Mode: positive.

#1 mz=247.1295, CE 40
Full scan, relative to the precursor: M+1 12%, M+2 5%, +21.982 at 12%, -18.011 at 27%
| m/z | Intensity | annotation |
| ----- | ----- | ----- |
| 247.129 | 11 | precursor |
| 230.103 | 11 |  |
| 212.092 | 11 |  |
| 201.123 | 41 | C9H17N2O3+ (loss of CH2O2) |
| 166.086 | 11 | C9H12NO2+ (loss of CH7NO3) |
| 141.102 | 14 | C7H13N2O+ |
| 132.102 | 40 | C6H14NO2+ |
| 116.071 | 15 | C5H10NO2+ |
| 88.040 | 40 | C3H6NO2+ |
| 86.097 | 100 | C5H12N+ |
| 84.081 | 24 | C5H10N+ |
| 72.082 | 17 | C4H10N+ |
| 70.066 | 30 | C4H8N+ |
| 56.050 | 10 | C3H6N+ |
Annotation?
Level 3: C10H18N2O5 | [M+H]+ | aspartylleucine or isomer | CC(C)CC(NC(=O)C(N)CC(=O)O)C(=O)O. It comes off at 2.1 min.

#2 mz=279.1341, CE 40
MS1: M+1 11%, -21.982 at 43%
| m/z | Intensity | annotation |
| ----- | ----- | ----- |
| 279.134 | 33 | precursor |
| 261.152 | 31 |  |
| 243.141 | 12 |  |
| 215.148 | 15 |  |
| 149.023 | 44 | C8H5O3+ |
| 136.076 | 100 | C8H10NO+ |
| 120.081 | 13 | C8H10N+ |
| 119.049 | 17 | C8H7O+ |
| 116.071 | 100 | C5H10NO2+ |
| 91.055 | 27 | C7H7+ |
| 87.032 | 7 |  |
| 86.097 | 11 | C5H12N+ |
| 84.081 | 27 | C5H10N+ |
| 70.066 | 49 | C4H8N+ |
Identity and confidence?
[M+H]+ of C14H18N2O4. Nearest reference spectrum tyrosyl-proline, O=C(O)C1CCCN1C(=O)C(N)Cc1ccc(O)cc1; the fit is partial, so an isomer is as likely. Compound class: Carboxylic acids and derivatives. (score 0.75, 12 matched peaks). It comes off at 1.9 min.

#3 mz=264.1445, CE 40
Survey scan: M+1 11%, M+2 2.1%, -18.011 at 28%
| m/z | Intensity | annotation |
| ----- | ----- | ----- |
| 264.143 | 9 | precursor |
| 246.134 | 100 | C11H20NO5+ (loss of H2O) |
| 228.123 | 34 | C11H18NO4+ (loss of 2 H2O) |
| 218.138 | 24 |  |
| 200.128 | 87 |  |
| 182.117 | 19 | C10H16NO2+ (loss of CH6O4) |
| 131.058 | 22 |  |
| 128.107 | 9 | C7H14NO+ |
| 98.097 | 9 | C6H12N+ |
| 88.040 | 8 | C3H6NO2+ |
| 87.032 | 20 |  |
| 86.097 | 26 | C5H12N+ |
| 85.029 | 6 | C4H5O2+ |
| 84.081 | 6 | C5H10N+ |
What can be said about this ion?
Likely formula C11H21NO6 ([M+H]+, ion C11H22NO6+). Likely class: Carboxylic acids and derivatives. Confidence 0.98. It comes off at 1.7 min.
Candidates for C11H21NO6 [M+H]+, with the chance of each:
- 0.42 CC(C)CC(NCC(=O)C(O)C(O)CO)C(=O)O
- 0.06 CC(C)CC(NCC1(O)OCC(O)C1O)C(=O)O (in silico)
- 0.04 CCC(C)C(NCC(=O)C(O)C(O)CO)C(=O)O
- 0.48 none of these

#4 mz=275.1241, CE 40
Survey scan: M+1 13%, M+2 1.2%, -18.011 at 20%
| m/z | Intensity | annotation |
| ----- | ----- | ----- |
| 258.134 | 19 |  |
| 257.113 | 8 |  |
| 230.139 | 24 |  |
| 215.103 | 6 | C9H15N2O4+ (loss of C2H4O2) |
| 212.128 | 7 |  |
| 197.092 | 11 | C9H13N2O3+ (loss of C2H6O3) |
| 121.065 | 10 | C8H9O+ |
| 112.076 | 71 | C6H10NO+ |
| 97.029 | 6 | C5H5O2+ |
| 88.040 | 9 | C3H6NO2+ |
| 87.032 | 7 |  |
| 86.097 | 16 | C5H12N+ |
| 84.081 | 9 | C5H10N+ |
| 70.066 | 100 | C4H8N+ |
Best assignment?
Ion formula probably C11H19N2O6+. Confidence 0.76. It comes off at 1.7 min.

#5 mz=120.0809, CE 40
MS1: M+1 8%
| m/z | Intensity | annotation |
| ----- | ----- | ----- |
| 120.081 | 100 | precursor |
| 104.058 | 2 |  |
| 103.055 | 63 | C8H7+ (loss of NH3) |
| 95.050 | 3 |  |
| 93.070 | 12 | C7H9+ (loss of HCN) |
| 91.055 | 7 | C7H7+ (loss of CH3N) |
| 53.039 | 2 |  |
What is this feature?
Composition C8H10N+; not identified further. May be an in-source fragment. Confidence 1.00. It comes off at 1.9 min.

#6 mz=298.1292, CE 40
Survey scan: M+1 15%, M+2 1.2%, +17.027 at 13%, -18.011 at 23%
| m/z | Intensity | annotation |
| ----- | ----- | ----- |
| 298.130 | 17 | precursor |
| 280.118 | 100 | C14H18NO5+ (loss of H2O) |
| 262.108 | 39 | C14H16NO4+ (loss of 2 H2O) |
| 234.113 | 60 | C13H16NO3+ (loss of CH2O2 + H2O) |
| 216.102 | 14 | C13H14NO2+ (loss of CH6O4) |
| 156.081 | 13 | C11H10N+ |
| 144.081 | 14 | C10H10N+ |
| 132.081 | 23 | C9H10N+ |
| 131.058 | 13 |  |
| 120.081 | 44 | C8H10N+ |
| 91.055 | 26 | C7H7+ |
| 87.032 | 15 |  |
| 84.081 | 27 | C5H10N+ |
| 70.066 | 29 | C4H8N+ |
What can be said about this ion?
Likely formula C14H19NO6 ([M+H]+, ion C14H20NO6+). Likely class: Carboxylic acids and derivatives. Confidence 0.94. It comes off at 2.0 min.
Candidates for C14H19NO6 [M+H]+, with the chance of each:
- 0.24 O=C(O)C(Cc1ccccc1)NCC1(O)OCC(O)C1O
- 0.19 O=C(O)C(Cc1ccccc1)NCC(=O)C(O)C(O)CO
- 0.57 none of these

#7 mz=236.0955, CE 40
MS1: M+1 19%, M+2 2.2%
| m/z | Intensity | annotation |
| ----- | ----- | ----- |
| 236.094 | 34 | precursor |
| 190.090 | 100 | C8H16NO2S+ (loss of CH2O2) |
| 176.074 | 40 | C7H14NO2S+ (loss of C2H4O2) |
| 172.097 | 18 | C8H14NO3+ (loss of CH4OS) |
| 142.086 | 94 | C7H12NO2+ (loss of C2H6O2S) |
| 133.032 | 44 | C5H9O2S+ |
| 120.081 | 41 | C8H10N+ |
| 102.055 | 27 | C4H8NO2+ |
| 86.097 | 18 | C5H12N+ |
| 84.081 | 36 | C5H10N+ |
| 82.066 | 36 | C5H8N+ |
| 70.066 | 32 | C4H8N+ |
| 61.011 | 57 | C2H5S+ |
| 56.050 | 21 | C3H6N+ |
Identity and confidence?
Likely formula C9H17NO4S ([M+H]+, ion C9H18NO4S+). Likely class: Carboxylic acids and derivatives. Confidence 0.95. It comes off at 2.0 min.

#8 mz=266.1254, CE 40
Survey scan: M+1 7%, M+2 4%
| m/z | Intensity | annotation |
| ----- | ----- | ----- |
| 266.125 | 6 | precursor |
| 150.078 | 100 | C6H8N5+ |
| 117.055 | 4 | C5H9O3+ |
Annotation?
Likely formula C11H15N5O3 ([M+H]+, ion C11H16N5O3+). Confidence 0.96. It comes off at 1.8 min.
Candidates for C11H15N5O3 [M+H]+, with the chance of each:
- 0.22 N6-Methyl-deoxyadenosine, CNc1ncnc2c1ncn2C1CC(O)C(CO)O1
- 0.78 none of these

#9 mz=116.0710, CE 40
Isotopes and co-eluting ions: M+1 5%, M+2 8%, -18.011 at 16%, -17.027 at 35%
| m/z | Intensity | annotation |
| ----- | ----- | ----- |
| 116.071 | 16 | precursor |
| 70.066 | 100 | C4H8N+ (loss of CH2O2) |
What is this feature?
Composition C5H10NO2+; not identified further. May be an in-source fragment. Confidence 1.00. It comes off at 1.8 min.

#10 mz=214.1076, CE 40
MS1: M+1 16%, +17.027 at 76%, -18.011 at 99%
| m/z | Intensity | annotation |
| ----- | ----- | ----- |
| 214.107 | 30 | precursor |
| 196.097 | 100 | C10H14NO3+ (loss of H2O) |
| 178.086 | 25 | C10H12NO2+ (loss of 2 H2O) |
| 152.071 | 20 | C8H10NO2+ (loss of C2H6O2) |
| 150.092 | 13 | C9H12NO+ (loss of CH2O2 + H2O) |
| 116.071 | 40 | C5H10NO2+ (loss of C5H6O2) |
| 114.055 | 13 | C5H8NO2+ |
| 100.076 | 14 | C5H10NO+ |
| 98.097 | 14 | C6H12N+ |
| 86.097 | 24 | C5H12N+ |
| 84.081 | 22 | C5H10N+ |
| 72.081 | 37 | C4H10N+ |
| 70.066 | 28 | C4H8N+ |
| 55.055 | 17 | C4H7+ |
Identity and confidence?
Likely formula C10H15NO4 ([M+H]+, ion C10H16NO4+). Confidence 0.85. It comes off at 2.0 min.
Candidates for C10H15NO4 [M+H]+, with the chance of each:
- 0.10 CC(=O)C=CC(=O)NC(C(=O)O)C(C)C (in silico)
- 0.90 none of these

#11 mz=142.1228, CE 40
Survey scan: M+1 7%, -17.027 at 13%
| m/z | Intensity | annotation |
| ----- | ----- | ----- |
| 142.123 | 58 | precursor |
| 131.975 | 21 |  |
| 113.964 | 54 |  |
| 100.076 | 45 | C5H10NO+ (loss of C3H6) |
| 90.948 | 14 |  |
| 86.061 | 100 | C4H8NO+ (loss of C4H8) |
| 82.066 | 37 | C5H8N+ (loss of C3H8O) |
| 72.938 | 35 |  |
| 72.082 | 27 | C4H10N+ (loss of C4H6O) |
| 69.071 | 11 | C5H9+ (loss of C3H7NO) |
| 68.050 | 17 | C4H6N+ (loss of C4H10O) |
| 58.066 | 25 | C3H8N+ (loss of C5H8O) |
| 56.943 | 31 |  |
| 55.055 | 12 | C4H7+ (loss of C4H9NO) |
What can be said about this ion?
Composition C8H16NO+; not identified further. May be an in-source fragment. Confidence 0.98. It comes off at 1.8 min.

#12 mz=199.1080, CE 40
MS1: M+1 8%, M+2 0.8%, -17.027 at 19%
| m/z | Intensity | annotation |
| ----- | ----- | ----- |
| 199.108 | 86 | precursor |
| 181.133 | 46 |  |
| 181.098 | 61 | C9H13N2O2+ (loss of H2O) |
| 163.087 | 100 | C9H11N2O+ (loss of 2 H2O) |
| 151.123 | 27 |  |
| 151.087 | 19 | C8H11N2O+ (loss of CH4O2) |
| 137.107 | 27 | C8H13N2+ (loss of CH2O3) |
| 137.071 | 14 | C7H9N2O+ (loss of C2H6O2) |
| 135.092 | 69 | C8H11N2+ (loss of CH2O2 + H2O) |
| 133.076 | 18 | C8H9N2+ (loss of CH6O3) |
| 125.071 | 14 | C6H9N2O+ (loss of C3H6O2) |
| 121.076 | 67 | C7H9N2+ (loss of C2H6O3) |
| 109.076 | 18 | C6H9N2+ (loss of C3H6O3) |
| 72.082 | 28 | C4H10N+ |
What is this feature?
Likely formula C9H14N2O3 ([M+H]+, ion C9H15N2O3+). Likely class: Diazines. Confidence 0.94. It comes off at 1.9 min.
Candidates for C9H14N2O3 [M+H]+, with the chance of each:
- 0.26 2-Methyl-3-(2',3',4'-trihydroxybutyl)pyrazine, Cc1nccnc1CC(O)C(O)CO
- 0.22 4-(6-methylpyrazin-2-yl)butane-1,2,3-triol, Cc1cncc(CC(O)C(O)CO)n1
- 0.52 none of these

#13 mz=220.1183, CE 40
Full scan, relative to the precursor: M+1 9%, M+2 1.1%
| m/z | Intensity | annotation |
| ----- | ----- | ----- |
| 220.118 | 46 | precursor |
| 202.107 | 29 | C9H16NO4+ (loss of H2O) |
| 184.097 | 21 | C9H14NO3+ (loss of 2 H2O) |
| 142.086 | 8 | C7H12NO2+ (loss of C2H6O3) |
| 124.076 | 17 | C7H10NO+ (loss of C2H8O4) |
| 116.035 | 15 | C4H6NO3+ from *C(=O)NCCC(=O)O |
| 103.076 | 7 | C5H11O2+ from *C(O)C(C)(C)CO |
| 98.024 | 15 | C4H4NO2+ |
| 95.049 | 8 | C6H7O+ |
| 90.056 | 100 | C3H8NO2+ |
| 85.065 | 12 | C5H9O+ |
| 72.045 | 11 | C3H6NO+ |
| 69.071 | 6 | C5H9+ |
| 57.071 | 6 | C4H9+ |
What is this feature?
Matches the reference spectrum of pantothenic acid. Formula C9H17NO5, ion [M+H]+, structure O=C(O)CCNC(=O)C(O)C(C)(C)CO. Belongs to Organic oxygen compounds / Organooxygen compounds. It comes off at 2.0 min.

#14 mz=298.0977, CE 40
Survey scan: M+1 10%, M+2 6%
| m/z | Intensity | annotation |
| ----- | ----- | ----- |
| 298.097 | 5 | precursor |
| 136.062 | 100 | C5H6N5+ protonated adenine |
| 84.081 | 3 |  |
| 70.066 | 4 |  |
| 61.012 | 5 | C2H5S+ |
Best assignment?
[M+H]+, C11H15N5O3S, CSCC1OC(n2cnc3c(N)ncnc32)C(O)C1O, 5'-methylthioadenosine [level 2]. It comes off at 2.2 min.

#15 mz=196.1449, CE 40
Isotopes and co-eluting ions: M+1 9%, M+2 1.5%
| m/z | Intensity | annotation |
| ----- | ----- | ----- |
| 196.144 | 36 | precursor |
| 179.118 | 4 |  |
| 178.133 | 10 |  |
| 168.102 | 4 |  |
| 137.071 | 4 |  |
| 136.076 | 5 | C8H10NO+ (loss of C2H8N2) |
| 112.087 | 53 | C5H10N3+ (loss of C5H8O) |
| 95.061 | 100 | C5H7N2+ |
| 89.042 | 6 |  |
| 86.097 | 5 | C5H12N+ |
| 84.081 | 10 | C5H10N+ |
| 84.045 | 4 | C4H6NO+ |
| 70.066 | 6 | C4H8N+ |
| 57.071 | 8 | C4H9+ |
Which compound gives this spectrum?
Composition C10H18N3O+; not identified further. Likely class: Fatty Acyls. Confidence 1.00. It comes off at 2.1 min.

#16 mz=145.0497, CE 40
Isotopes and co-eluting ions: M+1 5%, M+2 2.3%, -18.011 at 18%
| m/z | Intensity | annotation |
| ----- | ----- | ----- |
| 145.051 | 42 | precursor |
| 127.039 | 26 | C6H7O3+ (loss of H2O) |
| 122.020 | 12 |  |
| 118.065 | 4 |  |
| 114.033 | 13 |  |
| 99.044 | 100 | C5H7O2+ (loss of CH2O2) |
| 86.097 | 4 |  |
| 85.029 | 9 | C4H5O2+ (loss of C2H4O2) |
| 84.081 | 8 |  |
| 81.034 | 11 | C5H5O+ (loss of CH2O2 + H2O) |
| 71.050 | 40 | C4H7O+ (loss of C2H2O3) |
| 69.967 | 9 |  |
| 55.019 | 7 | C3H3O+ (loss of C3H6O3) |
| 53.039 | 12 | C4H5+ (loss of C2H4O4) |
What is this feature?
Composition C6H9O4+; not identified further. Confidence 1.00. It comes off at 1.8 min.

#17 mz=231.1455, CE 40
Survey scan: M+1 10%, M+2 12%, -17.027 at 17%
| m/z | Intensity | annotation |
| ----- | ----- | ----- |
| 231.147 | 25 | precursor |
| 214.146 | 3 |  |
| 189.124 | 5 | C8H17N2O3+ (loss of CH2N2) |
| 128.107 | 4 | C7H14NO+ |
| 126.091 | 17 | C7H12NO+ |
| 123.080 | 16 | C6H9N3+• |
| 118.087 | 7 | C5H12NO2+ |
| 114.066 | 100 | C4H8N3O+ |
| 86.097 | 7 | C5H12N+ |
| 84.081 | 24 | C5H10N+ |
| 72.081 | 8 | C4H10N+ |
| 70.066 | 4 | C4H8N+ |
Annotation?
Likely formula C9H18N4O3 ([M+H]+, ion C9H19N4O3+). Likely class: Carboxylic acids and derivatives. Confidence 0.96. It comes off at 1.9 min.
Candidates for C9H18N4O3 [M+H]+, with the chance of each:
- 0.30 CC(C)C(NC(=O)CN(C)C(=N)N)C(=O)O
- 0.07 CC(NC(=N)N)C(=O)NC(C(=O)O)C(C)C (in silico)
- 0.63 none of these

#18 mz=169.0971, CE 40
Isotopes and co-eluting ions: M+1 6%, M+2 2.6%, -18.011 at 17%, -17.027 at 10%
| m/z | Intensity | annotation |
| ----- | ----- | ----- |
| 169.097 | 27 | precursor |
| 152.090 | 4 |  |
| 151.087 | 100 | C8H11N2O+ (loss of H2O) |
| 133.076 | 9 | C8H9N2+ (loss of 2 H2O) |
| 125.071 | 12 | C6H9N2O+ (loss of C2H4O) |
| 123.092 | 5 | C7H11N2+ (loss of CH2O2) |
| 122.084 | 22 | C7H10N2+• |
| 121.084 | 8 |  |
| 121.077 | 20 | C7H9N2+ (loss of CH4O2) |
| 109.077 | 9 | C6H9N2+ (loss of C2H4O2) |
| 108.069 | 5 |  |
| 70.066 | 4 |  |
| 66.035 | 4 | C4H4N+ |
What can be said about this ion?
Likely formula C8H12N2O2 ([M+H]+, ion C8H13N2O2+). Likely class: Diazines. Confidence 0.97. It comes off at 1.9 min.
Candidates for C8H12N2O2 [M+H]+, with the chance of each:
- 0.05 2-[5-(2-hydroxyethyl)pyrazin-2-yl]ethanol, OCCc1cnc(CCO)cn1
- 0.04 Cc1cncc(CC(O)CO)n1 (in silico)
- 0.04 Cc1cnc(CC(O)CO)cn1 (in silico)
- 0.87 none of these

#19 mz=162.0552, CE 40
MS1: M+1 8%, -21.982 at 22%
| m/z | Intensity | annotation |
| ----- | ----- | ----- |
| 162.055 | 100 | precursor |
| 144.045 | 13 | C9H6NO+ (loss of H2O) |
| 135.044 | 2 | C8H7O2+ (loss of HCN) |
| 134.060 | 21 | C8H8NO+ (loss of CO) |
| 133.029 | 2 | C8H5O2+ (loss of CH3N) |
| 116.071 | 3 |  |
| 116.050 | 14 | C8H6N+ (loss of CH2O2) |
| 107.050 | 3 | C7H7O+ (loss of C2HNO) |
| 106.066 | 5 | C7H8N+ (loss of C2O2) |
| 91.055 | 2 | C7H7+ (loss of C2HNO2) |
| 84.081 | 2 |  |
| 79.055 | 2 | C6H7+ (loss of C3HNO2) |
| 73.029 | 6 | C3H5O2+ (loss of C6H3N) |
| 70.066 | 2 |  |
Identity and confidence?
Likely formula C9H7NO2 ([M+H]+, ion C9H8NO2+). Likely class: Quinolines and derivatives. Confidence 0.91. It comes off at 1.8 min.
Candidates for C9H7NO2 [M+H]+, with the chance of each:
- 0.06 Quinoline-4,8-diol, Oc1ccnc2c(O)cccc12
- 0.05 quinoline-2,6-diol, Oc1ccc2nc(O)ccc2c1
- 0.04 1,5-isoquinolinediol, O=c1[nH]ccc2c(O)cccc12
- 0.04 4,6-Dihydroxyquinoline, O=c1cc[nH]c2ccc(O)cc12
- 0.81 none of these

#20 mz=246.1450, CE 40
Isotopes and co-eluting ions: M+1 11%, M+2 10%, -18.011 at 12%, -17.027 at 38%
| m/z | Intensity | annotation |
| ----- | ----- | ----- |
| 229.118 | 57 |  |
| 212.092 | 77 |  |
| 200.127 | 76 |  |
| 187.108 | 40 | C8H15N2O3+ (loss of C2H5NO) |
| 166.087 | 63 | C9H12NO2+ (loss of CH8N2O2) |
| 141.102 | 61 | C7H13N2O+ |
| 116.071 | 44 | C5H10NO2+ |
| 110.024 | 45 | C5H4NO2+ |
| 87.056 | 53 | C3H7N2O+ |
| 86.097 | 100 | C5H12N+ |
| 84.081 | 50 | C5H10N+ |
| 72.082 | 50 | C4H10N+ |
| 70.066 | 48 | C4H8N+ |
| 69.071 | 54 | C5H9+ |
Best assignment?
Likely formula C10H19N3O4 ([M+H]+, ion C10H20N3O4+). Likely class: Carboxylic acids and derivatives. Confidence 0.94. It comes off at 1.9 min.

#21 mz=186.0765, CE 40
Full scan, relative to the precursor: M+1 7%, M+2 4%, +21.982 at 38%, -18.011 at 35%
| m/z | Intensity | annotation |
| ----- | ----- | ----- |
| 186.077 | 9 | precursor |
| 140.071 | 100 | C7H10NO2+ (loss of CH2O2) |
| 126.055 | 15 | C6H8NO2+ (loss of C2H4O2) |
| 101.024 | 5 | C4H5O3+ (loss of C4H7NO) |
| 100.040 | 18 | C4H6NO2+ (loss of C4H6O2) |
| 98.060 | 26 | C5H8NO+ (loss of C3H4O3) |
| 86.097 | 12 | C5H12N+ (loss of C3O4) |
| 84.081 | 11 | C5H10N+ |
| 84.045 | 15 | C4H6NO+ |
| 72.081 | 9 | C4H10N+ |
| 70.066 | 14 | C4H8N+ |
| 69.071 | 19 | C5H9+ |
| 62.061 | 9 | C2H8NO+ |
| 55.055 | 5 | C4H7+ |
What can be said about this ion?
Composition C8H12NO4+; not identified further. Confidence 1.00. It comes off at 2.1 min.

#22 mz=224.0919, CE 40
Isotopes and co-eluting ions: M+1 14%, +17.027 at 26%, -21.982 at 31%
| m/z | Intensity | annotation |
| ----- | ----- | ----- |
| 224.092 | 9 | precursor |
| 179.091 | 6 |  |
| 178.086 | 100 | C10H12NO2+ (loss of CH2O2) |
| 178.073 | 27 |  |
| 162.055 | 20 | C9H8NO2+ (loss of C2H6O2) |
| 134.096 | 6 | C9H12N+ (loss of C2H2O4) |
| 132.081 | 94 | C9H10N+ (loss of C2H4O4) |
| 130.065 | 5 | C9H8N+ (loss of C2H6O4) |
| 117.057 | 5 |  |
| 105.070 | 16 | C8H9+ |
| 103.055 | 6 | C8H7+ |
| 91.055 | 5 | C7H7+ |
| 86.097 | 5 |  |
| 84.081 | 16 | C5H10N+ |
Annotation?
Composition C11H14NO4+; not identified further. Likely class: Carboxylic acids and derivatives. Confidence 1.00. It comes off at 2.0 min.

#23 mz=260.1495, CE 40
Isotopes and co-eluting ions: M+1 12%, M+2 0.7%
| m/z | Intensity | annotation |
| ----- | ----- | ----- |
| 260.149 | 66 | precursor |
| 242.138 | 57 |  |
| 232.154 | 11 | C11H22NO4+ (loss of CO) |
| 214.144 | 100 | C11H20NO3+ (loss of CH2O2) |
| 196.133 | 14 | C11H18NO2+ (loss of CH2O2 + H2O) |
| 145.074 | 42 |  |
| 132.102 | 9 | C6H14NO2+ |
| 128.107 | 10 | C7H14NO+ |
| 98.097 | 10 | C6H12N+ |
| 88.040 | 21 | C3H6NO2+ |
| 87.032 | 53 |  |
| 86.097 | 50 | C5H12N+ |
| 84.081 | 11 | C5H10N+ |
| 84.045 | 14 | C4H6NO+ |
Identity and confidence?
Composition C12H22NO5+; not identified further. Confidence 0.98. It comes off at 2.0 min.

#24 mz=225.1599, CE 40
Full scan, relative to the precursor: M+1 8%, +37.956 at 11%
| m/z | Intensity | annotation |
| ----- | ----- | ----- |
| 225.159 | 100 | precursor |
| 208.097 | 5 |  |
| 190.086 | 4 |  |
| 179.117 | 4 |  |
| 165.139 | 17 | C10H17N2+ (loss of C2H4O2) |
| 163.058 | 8 |  |
| 155.082 | 17 | C7H11N2O2+ (loss of C5H10) |
| 137.071 | 8 | C7H9N2O+ (loss of C5H12O) |
| 120.081 | 5 | C8H10N+ |
| 109.076 | 10 | C6H9N2+ |
| 95.061 | 20 | C5H7N2+ |
| 84.081 | 9 | C5H10N+ |
| 71.086 | 5 | C5H11+ |
| 70.066 | 6 | C4H8N+ |
Which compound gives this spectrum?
Composition C12H21N2O2+; not identified further. Another ion of the same compound would help confirm this. Confidence 0.91. It comes off at 1.9 min.

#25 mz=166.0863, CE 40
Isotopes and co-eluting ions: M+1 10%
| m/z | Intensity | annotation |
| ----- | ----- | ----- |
| 121.084 | 3 |  |
| 120.081 | 100 | C8H10N+ (loss of CH2O2) |
| 103.055 | 9 | C8H7+ (loss of CH5NO2) |
What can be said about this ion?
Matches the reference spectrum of Phenylalanine. Formula C9H11NO2, ion [M+H]+, structure NC(Cc1ccccc1)C(=O)O. Compound class: Organic acids and derivatives / Carboxylic acids and derivatives. May be an in-source fragment of scan 20. It comes off at 1.9 min.

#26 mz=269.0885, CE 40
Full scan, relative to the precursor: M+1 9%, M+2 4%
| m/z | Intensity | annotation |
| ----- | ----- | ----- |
| 154.025 | 11 | C5H4N3O3+ |
| 153.041 | 100 | C5H5N4O2+ |
| 152.071 | 3 |  |
| 117.055 | 9 | C5H9O3+ |
| 110.035 | 11 | C4H4N3O+ |
| 99.045 | 7 | C5H7O2+ |
| 84.081 | 6 | C5H10N+ |
| 81.034 | 3 |  |
| 70.066 | 3 |  |
| 69.034 | 4 | C4H5O+ |
Identity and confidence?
Likely formula C10H12N4O5 ([M+H]+, ion C10H13N4O5+). Likely class: Purine nucleosides. Confidence 0.97. It comes off at 1.8 min.
Candidates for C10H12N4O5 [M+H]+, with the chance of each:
- 0.06 O=c1[nH]c(=O)c2ncn(C3CC(O)C(CO)O3)c2[nH]1
- 0.04 xanthosine, O=c1nc(O)c2c(ncn2C2CC(O)C(CO)O2)[nH]1
- 0.90 none of these

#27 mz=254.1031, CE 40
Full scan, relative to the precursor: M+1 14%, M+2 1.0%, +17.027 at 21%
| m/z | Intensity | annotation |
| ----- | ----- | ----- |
| 254.101 | 22 | precursor |
| 140.034 | 100 | C6H6NO3+ |
| 112.040 | 29 | C5H6NO2+ |
| 84.081 | 6 | C5H10N+ |
| 70.066 | 5 | C4H8N+ |
| 69.071 | 6 | C5H9+ |
Annotation?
Likely formula C12H15NO5 ([M+H]+, ion C12H16NO5+). Confidence 0.93. It comes off at 2.1 min.

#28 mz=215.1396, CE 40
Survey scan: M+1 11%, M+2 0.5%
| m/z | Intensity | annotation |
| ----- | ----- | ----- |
| 215.139 | 13 | precursor |
| 144.102 | 5 |  |
| 116.071 | 100 | C5H10NO2+ from *N1CCCC1C(=O)O |
| 84.081 | 4 | C5H10N+ |
| 72.081 | 67 | C4H10N+ valine immonium |
| 70.066 | 29 | C4H8N+ pyrrolinium (proline/pyrrolidine immonium) |
| 55.055 | 8 | C4H7+ |
Annotation?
Neutral formula C10H18N2O3 ([M+H]+); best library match Valylproline, SMILES CC(C)C(N)C(=O)N1CCCC1C(=O)O. Belongs to Organic acids and derivatives / Carboxylic acids and derivatives. It comes off at 1.8 min.

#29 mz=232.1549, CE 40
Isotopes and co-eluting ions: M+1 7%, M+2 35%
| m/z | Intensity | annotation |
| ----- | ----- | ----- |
| 232.155 | 28 | precursor |
| 215.138 | 4 |  |
| 187.144 | 8 |  |
| 173.081 | 11 | C8H13O4+ (loss of C3H9N) |
| 132.102 | 14 | C6H14NO2+ |
| 87.100 | 11 |  |
| 86.097 | 35 | C5H12N+ |
| 85.029 | 100 | C4H5O2+ |
| 84.081 | 9 | C5H10N+ |
| 84.045 | 4 |  |
| 74.061 | 73 | C3H8NO+ |
| 70.066 | 4 |  |
| 60.082 | 8 | C3H10N+ |
| 56.050 | 11 | C3H6N+ |
Annotation?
Fragments are those of a acylcarnitine. Mass fits CAR 4:0, C11H21NO4, as [M+H]+. It comes off at 2.1 min.

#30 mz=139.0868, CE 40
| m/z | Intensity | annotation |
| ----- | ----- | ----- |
| 139.086 | 48 | precursor |
| 124.100 | 6 |  |
| 121.076 | 100 | C7H9N2+ (loss of H2O) |
| 121.040 | 10 |  |
| 111.055 | 6 | C5H7N2O+ (loss of C2H4) |
| 109.077 | 45 | C6H9N2+ (loss of CH2O) |
| 108.068 | 5 |  |
| 98.060 | 12 | C5H8NO+ (loss of C2H3N) |
| 97.077 | 9 | C5H9N2+ (loss of C2H2O) |
| 96.069 | 27 |  |
| 94.066 | 7 | C6H8N+ (loss of CH3NO) |
| 70.066 | 9 | C4H8N+ (loss of C3H3NO) |
| 69.071 | 8 | C5H9+ (loss of C2H2N2O) |
| 69.034 | 20 | C4H5O+ (loss of C3H6N2) |
What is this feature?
Likely formula C7H10N2O ([M+H]+, ion C7H11N2O+). Confidence 0.91. It comes off at 2.1 min.
Candidates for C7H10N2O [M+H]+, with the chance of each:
- 0.06 2-(2-methylpyrimidin-4-yl)ethanol, Cc1nccc(CCO)n1
- 0.04 2-(3-methylpyrazin-2-yl)ethanol, Cc1nccnc1CCO
- 0.90 none of these

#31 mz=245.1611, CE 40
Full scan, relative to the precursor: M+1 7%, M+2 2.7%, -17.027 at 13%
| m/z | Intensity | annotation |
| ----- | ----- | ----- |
| 245.162 | 100 | precursor |
| 200.128 | 29 |  |
| 186.113 | 18 | C9H16NO3+ (loss of CH5N3) |
| 175.119 | 20 | C6H15N4O2+ (loss of C4H6O) |
| 158.093 | 29 | C6H12N3O2+ (loss of C4H9NO) |
| 132.066 | 78 | C5H10NO3+ |
| 116.071 | 23 | C5H10NO2+ |
| 115.087 | 14 | C5H11N2O+ |
| 112.087 | 12 | C5H10N3+ |
| 86.097 | 61 | C5H12N+ |
| 86.061 | 21 | C4H8NO+ |
| 84.081 | 19 | C5H10N+ |
| 72.081 | 16 | C4H10N+ |
| 70.066 | 50 | C4H8N+ |
Best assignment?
Likely formula C10H20N4O3 ([M+H]+, ion C10H21N4O3+). Likely class: Carboxylic acids and derivatives. Confidence 0.89. It comes off at 1.7 min.

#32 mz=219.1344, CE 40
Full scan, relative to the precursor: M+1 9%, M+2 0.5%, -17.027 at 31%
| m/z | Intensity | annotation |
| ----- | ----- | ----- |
| 202.107 | 30 | C9H16NO4+ (loss of NH3) |
| 184.097 | 20 | C9H14NO3+ (loss of H2O + NH3) |
| 142.086 | 7 | C7H12NO2+ (loss of C2H7NO2) |
| 132.102 | 8 | C6H14NO2+ (loss of C3H5NO2) |
| 124.076 | 18 | C7H10NO+ (loss of C2H9NO3) |
| 116.035 | 14 | C4H6NO3+ |
| 103.076 | 8 | C5H11O2+ |
| 98.024 | 16 | C4H4NO2+ |
| 95.049 | 7 | C6H7O+ |
| 90.055 | 100 | C3H8NO2+ |
| 86.097 | 14 | C5H12N+ |
| 85.065 | 11 | C5H9O+ |
| 72.045 | 11 | C3H6NO+ |
| 60.045 | 16 | C2H6NO+ |
Which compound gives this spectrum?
Likely formula C9H18N2O4 ([M+H]+, ion C9H19N2O4+). Likely class: Carboxylic acids and derivatives. Confidence 0.96. It comes off at 2.0 min.
Candidates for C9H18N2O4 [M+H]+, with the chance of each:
- 0.47 Pantothenamide, CC(C)(CO)C(O)C(=O)NCCC(N)=O
- 0.04 CC(C)(CN)C(O)C(=O)NCCC(=O)O
- 0.49 none of these

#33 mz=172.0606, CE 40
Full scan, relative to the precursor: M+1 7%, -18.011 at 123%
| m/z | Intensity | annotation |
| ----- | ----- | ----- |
| 172.061 | 37 | precursor |
| 155.118 | 21 |  |
| 130.050 | 54 | C5H8NO3+ (loss of C2H2O) |
| 126.128 | 14 |  |
| 126.055 | 42 | C6H8NO2+ (loss of CH2O2) |
| 116.071 | 12 | C5H10NO2+ (loss of C2O2) |
| 102.055 | 72 | C4H8NO2+ (loss of C3H2O2) |
| 86.097 | 14 |  |
| 84.081 | 37 | C5H10N+ (loss of C2O4) |
| 84.045 | 100 | C4H6NO+ (loss of C3H4O3) |
| 74.061 | 45 | C3H8NO+ (loss of C4H2O3) |
| 72.081 | 15 | C4H10N+ (loss of C3O4) |
| 70.066 | 29 | C4H8N+ |
| 56.050 | 94 | C3H6N+ |
What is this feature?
Composition C7H10NO4+; not identified further. Confidence 0.98. It comes off at 1.7 min.
Candidates, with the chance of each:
- 0.09 CC(=O)C(=O)NC(C(=O)O)C(C)O as [M+H-H2O]+ (in silico)
- 0.07 2-oxo-N-[(3S)-2-oxooxolan-3-yl]propanamide, CC(=O)C(=O)NC1CCOC1=O as [M+H]+
- 0.03 3-hydroxy-2-(prop-2-ynoylamino)butanoic acid, C#CC(=O)NC(C(=O)O)C(C)O as [M+H]+
- 0.81 none of these

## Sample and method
Species: Mus musculus
Mass spectrometer: ABI Sciex 5600 TripleTOF
This injection: material: Feces; treatment: ovariectomy plus saline injection; chromatography: Reversed phase; ACQUITY UPLC BEH C18 (100 x 2.1mm,1.7um); sample source: feces
Dataset: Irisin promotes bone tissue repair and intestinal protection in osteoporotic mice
